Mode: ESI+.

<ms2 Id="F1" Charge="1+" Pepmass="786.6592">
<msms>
<pt x="465.3919" y="0.047" ann="C29H53O4+"/>
<pt x="487.3765" y="0.049" ann="C31H51O4+"/>
<pt x="489.3911" y="0.153"/>
<pt x="491.4081" y="0.151" ann="C31H55O4+"/>
<pt x="493.4225" y="0.027"/>
<pt x="569.4542" y="0.028" ann="C37H61O4+"/>
<pt x="597.4839" y="0.100"/>
<pt x="599.5011" y="0.127" ann="C39H67O4+ loss of C10H21NO2"/>
<pt x="769.6331" y="0.137" ann="C49H85O6+ loss of NH3"/>
<pt x="786.6570" y="1.000" ann="C49H88NO6+ precursor"/>
</msms>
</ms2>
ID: Level 3: TG 46:5 | C49H84O6 | [M+NH4]+. tR 9.2 min.

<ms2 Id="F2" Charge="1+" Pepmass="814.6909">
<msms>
<pt x="493.4246" y="0.041" ann="C31H57O4+"/>
<pt x="515.4070" y="0.080" ann="C33H55O4+"/>
<pt x="517.4241" y="0.368" ann="C33H57O4+"/>
<pt x="519.4391" y="0.423" ann="C33H59O4+"/>
<pt x="543.4365" y="0.056"/>
<pt x="571.4713" y="0.048" ann="C37H63O4+"/>
<pt x="597.4861" y="0.337" ann="C39H65O4+"/>
<pt x="599.5021" y="0.132" ann="C39H67O4+"/>
<pt x="797.6611" y="0.269"/>
<pt x="814.6876" y="1.000" ann="C51H92NO6+ precursor"/>
</msms>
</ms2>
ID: Level 3: TG 48:5 | C51H88O6 | [M+NH4]+. tR 9.5 min.

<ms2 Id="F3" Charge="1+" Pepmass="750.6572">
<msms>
<pt x="451.3776" y="0.139" ann="C28H51O4+"/>
<pt x="453.3931" y="0.325" ann="C28H53O4+"/>
<pt x="477.3937" y="0.266" ann="C30H53O4+"/>
<pt x="491.4094" y="0.207" ann="C31H55O4+"/>
<pt x="505.4244" y="0.094" ann="C32H57O4+"/>
<pt x="549.4896" y="0.087" ann="C35H65O4+"/>
<pt x="561.4871" y="0.163" ann="C36H65O4+ loss of C10H23NO2"/>
<pt x="563.5018" y="0.107" ann="C36H67O4+ loss of C10H21NO2"/>
<pt x="575.5016" y="0.219" ann="C37H67O4+ loss of C9H21NO2"/>
<pt x="750.6580" y="1.000" ann="C46H88NO6+ precursor"/>
</msms>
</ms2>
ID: triacylglycerol; TG 43:2; C46H84O6; [M+NH4]+. tR 9.4 min.

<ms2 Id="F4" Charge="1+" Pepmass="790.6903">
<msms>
<pt x="491.4078" y="0.819" ann="C31H55O4+"/>
<pt x="493.4228" y="1.000" ann="C31H57O4+"/>
<pt x="517.4243" y="0.314" ann="C33H57O4+"/>
<pt x="519.4388" y="0.670" ann="C33H59O4+"/>
<pt x="545.4550" y="0.474" ann="C35H61O4+"/>
<pt x="547.4707" y="0.445" ann="C35H63O4+"/>
<pt x="573.4854" y="0.643" ann="C37H65O4+"/>
<pt x="575.5012" y="0.365" ann="C37H67O4+"/>
<pt x="601.5161" y="0.828" ann="C39H69O4+ loss of C10H23NO2"/>
<pt x="790.6877" y="0.618" ann="C49H92NO6+ precursor"/>
</msms>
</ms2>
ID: Lipid: TG 46:3 (C49H88O6, [M+NH4]+). tR 9.6 min.

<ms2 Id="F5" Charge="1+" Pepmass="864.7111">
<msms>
<pt x="545.4548" y="0.024"/>
<pt x="549.4866" y="0.349" ann="C35H65O4+"/>
<pt x="551.5020" y="0.110" ann="C35H67O4+"/>
<pt x="563.4665" y="0.033"/>
<pt x="565.4816" y="0.517" ann="C35H65O5+"/>
<pt x="577.5181" y="0.346" ann="C37H69O4+"/>
<pt x="591.4968" y="1.000" ann="C37H67O5+"/>
<pt x="593.5116" y="0.133" ann="C37H69O5+"/>
<pt x="619.5283" y="0.323" ann="C39H71O5+"/>
<pt x="847.7343" y="0.137"/>
</msms>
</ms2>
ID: Tentative composition C55H94NO6+. tR 9.4 min.

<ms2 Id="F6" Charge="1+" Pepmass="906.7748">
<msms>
<pt x="88.1133" y="0.063"/>
<pt x="577.5187" y="0.254" ann="C37H69O4+"/>
<pt x="589.4801" y="0.141" ann="C37H65O5+"/>
<pt x="599.5008" y="0.052"/>
<pt x="615.4971" y="0.204"/>
<pt x="853.7307" y="0.054" ann="C55H97O6+ loss of 2 H2O + NH3"/>
<pt x="855.7358" y="0.156" ann="C54H97NO6+•"/>
<pt x="871.7352" y="0.133" ann="C55H99O7+ loss of H2O + NH3"/>
<pt x="888.7628" y="0.047" ann="C55H102NO7+ loss of H2O"/>
<pt x="906.7881" y="1.000"/>
</msms>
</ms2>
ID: Ion formula C55H104NO8+; adduct and structure open. Likely class: Glycerolipids. tR 9.2 min.

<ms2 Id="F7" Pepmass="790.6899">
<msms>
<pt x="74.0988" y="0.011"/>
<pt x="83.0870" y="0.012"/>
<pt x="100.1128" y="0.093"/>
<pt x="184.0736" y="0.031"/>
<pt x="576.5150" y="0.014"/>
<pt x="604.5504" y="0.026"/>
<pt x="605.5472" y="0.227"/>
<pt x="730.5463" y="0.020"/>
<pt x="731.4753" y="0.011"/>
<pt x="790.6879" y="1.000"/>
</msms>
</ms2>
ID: No annotation. tR 8.9 min.

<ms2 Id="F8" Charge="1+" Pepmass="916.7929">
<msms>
<pt x="577.5178" y="0.065"/>
<pt x="601.5171" y="0.144" ann="C39H69O4+"/>
<pt x="603.5326" y="0.559" ann="C39H71O4+"/>
<pt x="615.4979" y="0.205"/>
<pt x="617.5123" y="0.961" ann="C39H69O5+"/>
<pt x="619.5284" y="0.197"/>
<pt x="643.5278" y="0.043"/>
<pt x="881.7524" y="0.047"/>
<pt x="899.7661" y="0.320" ann="C57H103O7+ loss of NH3"/>
<pt x="916.7910" y="1.000" ann="C57H106NO7+ precursor"/>
</msms>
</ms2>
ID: Level 3: C57H102O7 | [M+NH4]+ | TG 54:4;O or isomer. Belongs to triacylglycerol. tR 9.6 min.

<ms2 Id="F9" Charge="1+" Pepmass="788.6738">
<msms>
<pt x="489.3936" y="0.557" ann="C31H53O4+"/>
<pt x="491.4084" y="1.000" ann="C31H55O4+"/>
<pt x="493.4243" y="0.539" ann="C31H57O4+"/>
<pt x="517.4249" y="0.275" ann="C33H57O4+"/>
<pt x="571.4716" y="0.207" ann="C37H63O4+"/>
<pt x="573.4874" y="0.215" ann="C37H65O4+"/>
<pt x="599.5021" y="0.721" ann="C39H67O4+ loss of C10H23NO2"/>
<pt x="601.5177" y="0.438" ann="C39H69O4+ loss of C10H21NO2"/>
<pt x="771.6481" y="0.457" ann="C49H87O6+ loss of NH3"/>
<pt x="788.6728" y="0.982" ann="C49H90NO6+ precursor"/>
</msms>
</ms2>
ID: Level 3: TG 46:4 | C49H86O6 | [M+NH4]+. tR 9.4 min.

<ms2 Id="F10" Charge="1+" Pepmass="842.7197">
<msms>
<pt x="261.2213" y="0.112" ann="C18H29O+"/>
<pt x="543.4397" y="0.290" ann="C35H59O4+"/>
<pt x="545.4542" y="1.000" ann="C35H61O4+"/>
<pt x="547.4700" y="0.967" ann="C35H63O4+"/>
<pt x="571.4705" y="0.461" ann="C37H63O4+"/>
<pt x="597.4855" y="0.814" ann="C39H65O4+"/>
<pt x="599.5010" y="0.496" ann="C39H67O4+"/>
<pt x="807.6833" y="0.148" ann="C53H91O5+ loss of H2O + NH3"/>
<pt x="825.6927" y="0.739" ann="C53H93O6+ loss of NH3"/>
<pt x="842.7181" y="0.912" ann="C53H96NO6+ precursor"/>
</msms>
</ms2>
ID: [M+NH4]+ of TG 50:5, C53H92O6 (rule-based lipid annotation). tR 9.7 min.

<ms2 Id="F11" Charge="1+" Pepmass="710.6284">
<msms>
<pt x="411.3472" y="0.768" ann="C25H47O4+"/>
<pt x="437.3626" y="1.000" ann="C27H49O4+"/>
<pt x="439.3784" y="0.304" ann="C27H51O4+"/>
<pt x="465.3941" y="0.674" ann="C29H53O4+"/>
<pt x="467.4096" y="0.258" ann="C29H55O4+"/>
<pt x="493.4255" y="0.770" ann="C31H57O4+"/>
<pt x="521.4562" y="0.899" ann="C33H61O4+ loss of C10H23NO2"/>
<pt x="549.4872" y="0.527" ann="C35H65O4+ loss of C8H19NO2"/>
<pt x="577.5188" y="0.464" ann="C37H69O4+ loss of C6H15NO2"/>
<pt x="710.6272" y="0.818" ann="C43H84NO6+ precursor"/>
</msms>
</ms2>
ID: [M+NH4]+ of TG 40:1, C43H80O6 (rule-based lipid annotation). tR 9.1 min.

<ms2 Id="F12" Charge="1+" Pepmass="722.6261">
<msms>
<pt x="423.3474" y="0.142" ann="C26H47O4+"/>
<pt x="425.3639" y="0.236" ann="C26H49O4+"/>
<pt x="449.3636" y="0.210" ann="C28H49O4+"/>
<pt x="463.3765" y="0.071" ann="C29H51O4+"/>
<pt x="505.4245" y="0.062" ann="C32H57O4+"/>
<pt x="521.4589" y="0.066" ann="C33H61O4+"/>
<pt x="561.4907" y="0.056" ann="C36H65O4+ loss of C8H19NO2"/>
<pt x="575.5026" y="0.214" ann="C37H67O4+ loss of C7H17NO2"/>
<pt x="603.5372" y="0.059" ann="C39H71O4+ loss of C5H13NO2"/>
<pt x="722.6292" y="1.000" ann="C44H84NO6+ precursor"/>
</msms>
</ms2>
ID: Level 3: TG 41:2 | C44H80O6 | [M+NH4]+. tR 9.1 min.

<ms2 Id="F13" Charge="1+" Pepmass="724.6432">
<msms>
<pt x="425.3620" y="0.209" ann="C26H49O4+"/>
<pt x="437.3613" y="0.082" ann="C27H49O4+"/>
<pt x="451.3778" y="0.374" ann="C28H51O4+"/>
<pt x="465.3934" y="0.130" ann="C29H53O4+"/>
<pt x="479.4092" y="0.138" ann="C30H55O4+"/>
<pt x="523.4710" y="0.105" ann="C33H63O4+"/>
<pt x="537.4882" y="0.112" ann="C34H65O4+ loss of C10H21NO2"/>
<pt x="577.5159" y="0.184"/>
<pt x="591.5327" y="0.069" ann="C38H71O4+ loss of C6H15NO2"/>
<pt x="724.6447" y="1.000" ann="C44H86NO6+ precursor"/>
</msms>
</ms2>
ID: triacylglycerol; TG 41:1; C44H82O6; [M+NH4]+. tR 9.4 min.

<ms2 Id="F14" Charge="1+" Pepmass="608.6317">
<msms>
<pt x="240.2760" y="0.017"/>
<pt x="268.2987" y="0.233" ann="C18H38N+"/>
<pt x="286.3122" y="0.039" ann="C18H40NO+"/>
<pt x="340.3611" y="0.090"/>
<pt x="368.3852" y="0.008"/>
<pt x="590.6240" y="0.290" ann="C40H80NO+ loss of H2O"/>
<pt x="591.3397" y="0.008"/>
<pt x="591.3681" y="0.008"/>
<pt x="591.6033" y="0.033"/>
<pt x="608.6354" y="1.000" ann="C40H82NO2+ precursor"/>
</msms>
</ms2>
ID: C40H82NO2+; most likely C40H81NO2 as [M+H]+. No structure assigned. Likely class: Fatty Acyls. tR 8.9 min.
Chance of each structure for C40H81NO2 [M+H]+: 0.30 N-[(2S,3R)-3-hydroxyoctadecan-2-yl]docosanamide, CCCCCCCCCCCCCCCCCCCCCC(=O)NC(C)C(O)CCCCCCCCCCCCCCC | 0.05 CCCCCCCCCCCCCCCCCCCCCC(=O)NC(CO)CCCCCCCCCCCCCCCC (in silico) | 0.65 something else

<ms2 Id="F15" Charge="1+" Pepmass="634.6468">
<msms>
<pt x="266.2842" y="0.272" ann="C18H36N+"/>
<pt x="284.2941" y="0.043" ann="C18H38NO+"/>
<pt x="368.3867" y="0.110"/>
<pt x="616.6368" y="0.314" ann="C42H82NO+ loss of H2O"/>
<pt x="634.6492" y="1.000" ann="C42H84NO2+ precursor"/>
</msms>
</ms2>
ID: Ion formula C42H84NO2+; adduct and structure open. tR 9.0 min.
Chance of each structure for C42H83NO2 [M+H]+: 0.30 N-[(E,2S,3R)-3-hydroxyoctadec-4-en-2-yl]tetracosanamide, CCCCCCCCCCCCCC=CC(O)C(C)NC(=O)CCCCCCCCCCCCCCCCCCCCCCC | 0.70 something else

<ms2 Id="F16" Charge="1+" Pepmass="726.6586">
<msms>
<pt x="439.3757" y="0.091"/>
<pt x="453.3922" y="0.535" ann="C28H53O4+"/>
<pt x="467.4086" y="0.372" ann="C29H55O4+"/>
<pt x="481.4242" y="0.435" ann="C30H57O4+"/>
<pt x="495.4398" y="0.113" ann="C31H59O4+"/>
<pt x="509.4539" y="0.398" ann="C32H61O4+"/>
<pt x="523.4700" y="0.206" ann="C33H63O4+"/>
<pt x="537.4854" y="0.307" ann="C34H65O4+ loss of C10H23NO2"/>
<pt x="551.5039" y="0.037" ann="C35H67O4+ loss of C9H21NO2"/>
<pt x="726.6573" y="1.000" ann="C44H88NO6+ precursor"/>
</msms>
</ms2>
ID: [M+NH4]+ of TG 41:0, C44H84O6 (rule-based lipid annotation). Sum composition; the individual chains are not resolved. tR 9.6 min.

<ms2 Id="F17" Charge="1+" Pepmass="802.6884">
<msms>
<pt x="503.4075" y="0.090" ann="C32H55O4+"/>
<pt x="505.4247" y="0.156" ann="C32H57O4+"/>
<pt x="507.4425" y="0.134" ann="C32H59O4+"/>
<pt x="522.5219" y="0.089" ann="C34H68NO2+"/>
<pt x="579.5252" y="0.061"/>
<pt x="599.4965" y="0.126"/>
<pt x="601.5181" y="0.075" ann="C39H69O4+"/>
<pt x="784.7525" y="0.067"/>
<pt x="785.6648" y="0.092" ann="C50H89O6+ loss of NH3"/>
<pt x="802.6904" y="1.000" ann="C50H92NO6+ precursor"/>
</msms>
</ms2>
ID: Ion formula C50H92NO6+; adduct and structure open. Likely class: Glycerolipids. tR 9.5 min.

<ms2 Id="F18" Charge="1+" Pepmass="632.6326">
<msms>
<pt x="252.2684" y="0.027" ann="C17H34N+"/>
<pt x="264.2681" y="0.427" ann="C18H34N+"/>
<pt x="282.2788" y="0.038" ann="C18H36NO+"/>
<pt x="293.2110" y="0.009"/>
<pt x="294.2126" y="0.010"/>
<pt x="368.3900" y="0.020" ann="C24H50NO+"/>
<pt x="602.6183" y="0.009"/>
<pt x="614.6196" y="0.147"/>
<pt x="632.6302" y="1.000" ann="C42H82NO2+ precursor"/>
</msms>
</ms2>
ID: Ion formula C42H82NO2+; adduct and structure open. Likely class: Sphingolipids. tR 8.9 min.

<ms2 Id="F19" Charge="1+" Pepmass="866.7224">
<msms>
<pt x="545.4556" y="0.175" ann="C35H61O4+"/>
<pt x="547.4724" y="0.109" ann="C35H63O4+"/>
<pt x="551.5021" y="0.085" ann="C35H67O4+"/>
<pt x="569.4553" y="0.093" ann="C37H61O4+"/>
<pt x="571.4716" y="0.080" ann="C37H63O4+"/>
<pt x="573.4877" y="0.071" ann="C37H65O4+"/>
<pt x="593.5123" y="0.210" ann="C37H69O5+"/>
<pt x="595.4697" y="0.072" ann="C39H63O4+"/>
<pt x="849.6944" y="0.145" ann="C55H93O6+ loss of NH3"/>
<pt x="866.7244" y="1.000" ann="C55H96NO6+ precursor"/>
</msms>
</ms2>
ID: Lipid: TG 52:7 (C55H92O6, [M+NH4]+). tR 9.6 min.

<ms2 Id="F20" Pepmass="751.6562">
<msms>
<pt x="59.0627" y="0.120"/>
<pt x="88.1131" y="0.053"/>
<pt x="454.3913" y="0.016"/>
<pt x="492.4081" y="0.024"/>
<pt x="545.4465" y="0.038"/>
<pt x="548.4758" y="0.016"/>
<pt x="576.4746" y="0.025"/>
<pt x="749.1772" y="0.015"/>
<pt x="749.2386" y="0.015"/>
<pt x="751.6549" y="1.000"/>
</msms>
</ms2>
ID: Not annotated. tR 9.2 min.

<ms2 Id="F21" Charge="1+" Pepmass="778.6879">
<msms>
<pt x="479.4084" y="0.215" ann="C30H55O4+"/>
<pt x="481.4240" y="0.480" ann="C30H57O4+"/>
<pt x="505.4239" y="0.331" ann="C32H57O4+"/>
<pt x="519.4401" y="0.298" ann="C33H59O4+"/>
<pt x="533.4540" y="0.138" ann="C34H61O4+"/>
<pt x="561.4868" y="0.292" ann="C36H65O4+"/>
<pt x="575.5021" y="0.241" ann="C37H67O4+"/>
<pt x="577.5162" y="0.116" ann="C37H69O4+"/>
<pt x="589.5176" y="0.118" ann="C38H69O4+ loss of C10H23NO2"/>
<pt x="778.6888" y="1.000" ann="C48H92NO6+ precursor"/>
</msms>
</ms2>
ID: [M+NH4]+ of TG 45:2, C48H88O6 (rule-based lipid annotation). Only the total of carbons and double bonds is known. tR 9.7 min.

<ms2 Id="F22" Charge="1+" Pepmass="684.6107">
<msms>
<pt x="211.2068" y="0.021"/>
<pt x="239.2360" y="0.020"/>
<pt x="383.3154" y="0.062" ann="C23H43O4+"/>
<pt x="411.3473" y="0.865" ann="C25H47O4+"/>
<pt x="439.3781" y="0.565" ann="C27H51O4+"/>
<pt x="467.4098" y="0.419" ann="C29H55O4+"/>
<pt x="495.4400" y="0.385" ann="C31H59O4+ loss of C10H23NO2"/>
<pt x="523.4716" y="0.530" ann="C33H63O4+ loss of C8H19NO2"/>
<pt x="551.5020" y="0.211" ann="C35H67O4+ loss of C6H15NO2"/>
<pt x="684.6119" y="1.000" ann="C41H82NO6+ precursor"/>
</msms>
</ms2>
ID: Level 3: TG 38:0 | C41H78O6 | [M+NH4]+. tR 9.1 min.

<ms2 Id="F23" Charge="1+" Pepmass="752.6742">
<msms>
<pt x="453.3936" y="0.287" ann="C28H53O4+"/>
<pt x="479.4095" y="0.400" ann="C30H55O4+"/>
<pt x="493.4250" y="0.220" ann="C31H57O4+"/>
<pt x="507.4398" y="0.182" ann="C32H59O4+"/>
<pt x="535.4712" y="0.143" ann="C34H63O4+"/>
<pt x="537.4858" y="0.095" ann="C34H65O4+"/>
<pt x="549.4867" y="0.095" ann="C35H65O4+"/>
<pt x="563.5010" y="0.208" ann="C36H67O4+ loss of C10H23NO2"/>
<pt x="577.5181" y="0.201" ann="C37H69O4+ loss of C9H21NO2"/>
<pt x="752.6743" y="1.000" ann="C46H90NO6+ precursor"/>
</msms>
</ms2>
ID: [M+NH4]+ of TG 43:1, C46H86O6 (rule-based lipid annotation). tR 9.7 min.

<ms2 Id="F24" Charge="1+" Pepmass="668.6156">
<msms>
<pt x="339.2889" y="0.272" ann="C21H39O3+"/>
<pt x="369.3368" y="0.291" ann="C23H45O3+"/>
<pt x="395.3152" y="0.053"/>
<pt x="563.4998" y="0.053"/>
<pt x="633.5805" y="1.000" ann="C41H77O4+ loss of H2O + NH3"/>
<pt x="651.5729" y="0.034"/>
<pt x="668.6167" y="0.541" ann="C41H82NO5+ precursor"/>
</msms>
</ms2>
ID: Lipid: DG 18:1_20:0 (C41H78O5, [M+NH4]+). tR 8.9 min.

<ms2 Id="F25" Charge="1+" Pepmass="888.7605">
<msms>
<pt x="573.4850" y="0.103" ann="C37H65O4+"/>
<pt x="575.5010" y="0.302" ann="C37H67O4+"/>
<pt x="589.4810" y="0.183" ann="C37H65O5+"/>
<pt x="591.4950" y="0.204"/>
<pt x="597.4854" y="0.112"/>
<pt x="601.5176" y="0.222" ann="C39H69O4+"/>
<pt x="615.4955" y="0.194" ann="C39H67O5+"/>
<pt x="853.7258" y="0.746" ann="C55H97O6+ loss of H2O + NH3"/>
<pt x="871.7301" y="0.148"/>
<pt x="888.7618" y="1.000" ann="C55H102NO7+ precursor"/>
</msms>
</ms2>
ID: C55H102NO7+; most likely C55H98O7 as [M+NH4]+. No structure assigned. Likely class: Glycerolipids. tR 9.1 min.

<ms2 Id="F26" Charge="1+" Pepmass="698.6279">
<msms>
<pt x="425.3630" y="0.314" ann="C26H49O4+"/>
<pt x="439.3770" y="0.323" ann="C27H51O4+"/>
<pt x="453.3925" y="0.381" ann="C28H53O4+"/>
<pt x="467.4063" y="0.118"/>
<pt x="481.4251" y="0.351" ann="C30H57O4+"/>
<pt x="495.4361" y="0.132"/>
<pt x="509.4550" y="0.282" ann="C32H61O4+ loss of C10H23NO2"/>
<pt x="523.4697" y="0.065" ann="C33H63O4+ loss of C9H21NO2"/>
<pt x="537.4836" y="0.179"/>
<pt x="698.6260" y="1.000" ann="C42H84NO6+ precursor"/>
</msms>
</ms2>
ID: [M+NH4]+ of TG 39:0, C42H80O6 (rule-based lipid annotation). tR 9.2 min.

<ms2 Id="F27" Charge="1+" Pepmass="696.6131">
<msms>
<pt x="397.3300" y="0.234" ann="C24H45O4+"/>
<pt x="409.3338" y="0.091" ann="C25H45O4+"/>
<pt x="423.3476" y="0.241" ann="C26H47O4+"/>
<pt x="437.3608" y="0.149" ann="C27H49O4+"/>
<pt x="451.3775" y="0.124" ann="C28H51O4+"/>
<pt x="479.4081" y="0.079" ann="C30H55O4+"/>
<pt x="549.4836" y="0.098"/>
<pt x="563.5043" y="0.135" ann="C36H67O4+ loss of C6H15NO2"/>
<pt x="577.5165" y="0.120" ann="C37H69O4+ loss of C5H13NO2"/>
<pt x="696.6124" y="1.000" ann="C42H82NO6+ precursor"/>
</msms>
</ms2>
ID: [M+NH4]+ of TG 39:1, C42H78O6 (rule-based lipid annotation). tR 9.0 min.

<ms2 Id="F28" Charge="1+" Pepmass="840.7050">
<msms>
<pt x="519.4393" y="0.145" ann="C33H59O4+"/>
<pt x="543.4401" y="0.137" ann="C35H59O4+"/>
<pt x="545.4549" y="0.281" ann="C35H61O4+"/>
<pt x="547.4695" y="0.114" ann="C35H63O4+"/>
<pt x="569.4543" y="0.069" ann="C37H61O4+"/>
<pt x="595.4692" y="0.128" ann="C39H63O4+"/>
<pt x="597.4844" y="0.086"/>
<pt x="623.4998" y="0.052"/>
<pt x="823.6797" y="0.201" ann="C53H91O6+ loss of NH3"/>
<pt x="840.7035" y="1.000" ann="C53H94NO6+ precursor"/>
</msms>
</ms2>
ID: [M+NH4]+ of TG 50:6, C53H90O6 (rule-based lipid annotation). tR 9.5 min.

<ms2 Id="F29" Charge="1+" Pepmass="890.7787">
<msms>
<pt x="573.4861" y="0.268" ann="C37H65O4+"/>
<pt x="575.5024" y="0.396" ann="C37H67O4+"/>
<pt x="577.5154" y="0.085"/>
<pt x="599.5017" y="0.319"/>
<pt x="601.5173" y="0.240" ann="C39H69O4+"/>
<pt x="603.5297" y="0.056"/>
<pt x="837.7298" y="0.056" ann="C55H97O5+ loss of 2 H2O + NH3"/>
<pt x="855.7410" y="1.000" ann="C55H99O6+ loss of H2O + NH3"/>
<pt x="873.7479" y="0.111"/>
<pt x="890.7747" y="0.444" ann="C55H104NO7+ precursor"/>
</msms>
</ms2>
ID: C55H104NO7+; most likely C55H100O7 as [M+NH4]+. No structure assigned. Likely class: Glycerolipids. tR 9.2 min.

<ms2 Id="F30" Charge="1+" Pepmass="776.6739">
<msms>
<pt x="479.4081" y="0.151" ann="C30H55O4+"/>
<pt x="481.4224" y="0.054"/>
<pt x="503.4066" y="0.160"/>
<pt x="517.4227" y="0.037" ann="C33H57O4+"/>
<pt x="519.4390" y="0.080" ann="C33H59O4+"/>
<pt x="547.4703" y="0.040" ann="C35H63O4+"/>
<pt x="559.4705" y="0.045" ann="C36H63O4+"/>
<pt x="575.5017" y="0.416" ann="C37H67O4+"/>
<pt x="758.7354" y="0.045"/>
<pt x="776.6729" y="1.000" ann="C48H90NO6+ precursor"/>
</msms>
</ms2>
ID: Lipid: TG 45:3 (C48H86O6, [M+NH4]+). tR 9.5 min.

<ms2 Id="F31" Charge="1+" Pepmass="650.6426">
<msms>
<pt x="252.2687" y="0.039"/>
<pt x="264.2690" y="0.434" ann="C18H34N+"/>
<pt x="282.2783" y="0.057" ann="C18H36NO+"/>
<pt x="614.6235" y="0.088" ann="C42H80NO+ loss of 2 H2O"/>
<pt x="632.6318" y="1.000" ann="C42H82NO2+ loss of H2O"/>
<pt x="650.6448" y="0.262" ann="C42H84NO3+ precursor"/>
</msms>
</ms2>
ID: Fragments are those of a ceramide. Mass fits Cer 18:1;O2/24:0, C42H83NO3, as [M+H]+. tR 8.9 min.

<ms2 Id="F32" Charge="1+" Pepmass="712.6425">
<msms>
<pt x="183.1748" y="0.027"/>
<pt x="211.2063" y="0.039"/>
<pt x="439.3782" y="0.814" ann="C27H51O4+"/>
<pt x="467.4088" y="1.000" ann="C29H55O4+"/>
<pt x="495.4404" y="0.944" ann="C31H59O4+"/>
<pt x="523.4717" y="0.654" ann="C33H63O4+ loss of C10H23NO2"/>
<pt x="551.5038" y="0.032"/>
<pt x="712.6422" y="0.440" ann="C43H86NO6+ precursor"/>
</msms>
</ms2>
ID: Lipid: TG 40:0 (C43H82O6, [M+NH4]+). tR 9.4 min.

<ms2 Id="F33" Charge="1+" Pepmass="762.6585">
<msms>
<pt x="463.3777" y="0.443" ann="C29H51O4+"/>
<pt x="465.3929" y="0.968" ann="C29H53O4+"/>
<pt x="489.3933" y="0.445" ann="C31H53O4+"/>
<pt x="491.4090" y="0.439" ann="C31H55O4+"/>
<pt x="517.4241" y="0.333" ann="C33H57O4+"/>
<pt x="545.4553" y="0.406" ann="C35H61O4+"/>
<pt x="573.4866" y="0.378" ann="C37H65O4+ loss of C10H23NO2"/>
<pt x="575.5021" y="0.535" ann="C37H67O4+ loss of C10H21NO2"/>
<pt x="601.5175" y="0.427" ann="C39H69O4+ loss of C8H19NO2"/>
<pt x="762.6568" y="1.000" ann="C47H88NO6+ precursor"/>
</msms>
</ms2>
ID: triacylglycerol; TG 44:3; C47H84O6; [M+NH4]+. tR 9.3 min.

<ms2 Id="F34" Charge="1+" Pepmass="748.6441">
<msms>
<pt x="451.3774" y="0.149" ann="C28H51O4+"/>
<pt x="453.3912" y="0.078"/>
<pt x="475.3766" y="0.075" ann="C30H51O4+"/>
<pt x="489.3925" y="0.113" ann="C31H53O4+"/>
<pt x="503.4049" y="0.074"/>
<pt x="547.4730" y="0.097" ann="C35H63O4+"/>
<pt x="559.4726" y="0.063" ann="C36H63O4+ loss of C10H23NO2"/>
<pt x="561.4847" y="0.082"/>
<pt x="601.5157" y="0.062"/>
<pt x="748.6431" y="1.000" ann="C46H86NO6+ precursor"/>
</msms>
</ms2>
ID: Ion formula C46H86NO6+; adduct and structure open. Likely class: Glycerolipids. tR 9.2 min.

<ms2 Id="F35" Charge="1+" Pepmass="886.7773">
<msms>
<pt x="573.4863" y="0.518" ann="C37H65O4+"/>
<pt x="575.5007" y="0.241" ann="C37H67O4+"/>
<pt x="587.4659" y="0.190" ann="C37H63O5+"/>
<pt x="589.4808" y="1.000" ann="C37H65O5+"/>
<pt x="591.4959" y="0.167" ann="C37H67O5+"/>
<pt x="599.5038" y="0.335" ann="C39H67O4+"/>
<pt x="613.4802" y="0.202"/>
<pt x="615.4962" y="0.440" ann="C39H67O5+"/>
<pt x="851.7102" y="0.088"/>
<pt x="869.7184" y="0.412"/>
</msms>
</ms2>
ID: Lipid: TG 53:4 (C56H100O6, [M+NH4]+). tR 9.0 min.

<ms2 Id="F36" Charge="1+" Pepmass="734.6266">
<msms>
<pt x="435.3470" y="0.252" ann="C27H47O4+"/>
<pt x="437.3628" y="0.436" ann="C27H49O4+"/>
<pt x="439.3783" y="0.123" ann="C27H51O4+"/>
<pt x="489.3938" y="0.235" ann="C31H53O4+"/>
<pt x="517.4250" y="0.221" ann="C33H57O4+"/>
<pt x="519.4401" y="0.117" ann="C33H59O4+"/>
<pt x="547.4719" y="0.211" ann="C35H63O4+ loss of C10H21NO2"/>
<pt x="601.5188" y="0.303" ann="C39H69O4+ loss of C6H15NO2"/>
<pt x="717.6017" y="0.107" ann="C45H81O6+ loss of NH3"/>
<pt x="734.6281" y="1.000" ann="C45H84NO6+ precursor"/>
</msms>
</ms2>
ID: [M+NH4]+ of TG 42:3, C45H80O6 (rule-based lipid annotation). tR 9.0 min.

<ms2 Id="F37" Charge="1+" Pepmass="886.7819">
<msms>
<pt x="88.1134" y="0.053"/>
<pt x="313.2736" y="0.026"/>
<pt x="575.5020" y="1.000" ann="C37H67O4+"/>
<pt x="577.5181" y="0.226" ann="C37H69O4+"/>
<pt x="589.4839" y="0.021"/>
<pt x="601.5165" y="0.026"/>
<pt x="603.5337" y="0.044" ann="C39H71O4+"/>
<pt x="613.4823" y="0.051"/>
<pt x="851.7070" y="0.030"/>
<pt x="869.7198" y="0.220"/>
</msms>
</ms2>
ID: Level 3: TG 53:4 | C56H100O6 | [M+NH4]+. tR 9.7 min.

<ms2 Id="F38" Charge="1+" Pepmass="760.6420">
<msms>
<pt x="461.3611" y="0.065" ann="C29H49O4+"/>
<pt x="463.3774" y="0.329" ann="C29H51O4+"/>
<pt x="465.3936" y="0.198" ann="C29H53O4+"/>
<pt x="489.3930" y="0.145" ann="C31H53O4+"/>
<pt x="517.4255" y="0.076" ann="C33H57O4+"/>
<pt x="571.4713" y="0.073" ann="C37H63O4+ loss of C10H23NO2"/>
<pt x="573.4863" y="0.129" ann="C37H65O4+ loss of C10H21NO2"/>
<pt x="599.5025" y="0.214" ann="C39H67O4+ loss of C8H19NO2"/>
<pt x="743.6159" y="0.153" ann="C47H83O6+ loss of NH3"/>
<pt x="760.6429" y="1.000" ann="C47H86NO6+ precursor"/>
</msms>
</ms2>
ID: Level 3: TG 44:4 | C47H82O6 | [M+NH4]+. tR 9.0 min.

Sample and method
Species: Homo sapiens
Study design: Study of how chronic exercise training and an acute exercise session affect metabolic risk factors and adipose tissue in overweight adults. Adipose tissue was sampled before and one hour after a 1 h exercise session. Pooled plasma, lipid standards and experiment pools serve as controls.
Material: subcutaneous adipose tissue
Treatment: one hour after acute exercise
Method: QTOF positive mode
Project: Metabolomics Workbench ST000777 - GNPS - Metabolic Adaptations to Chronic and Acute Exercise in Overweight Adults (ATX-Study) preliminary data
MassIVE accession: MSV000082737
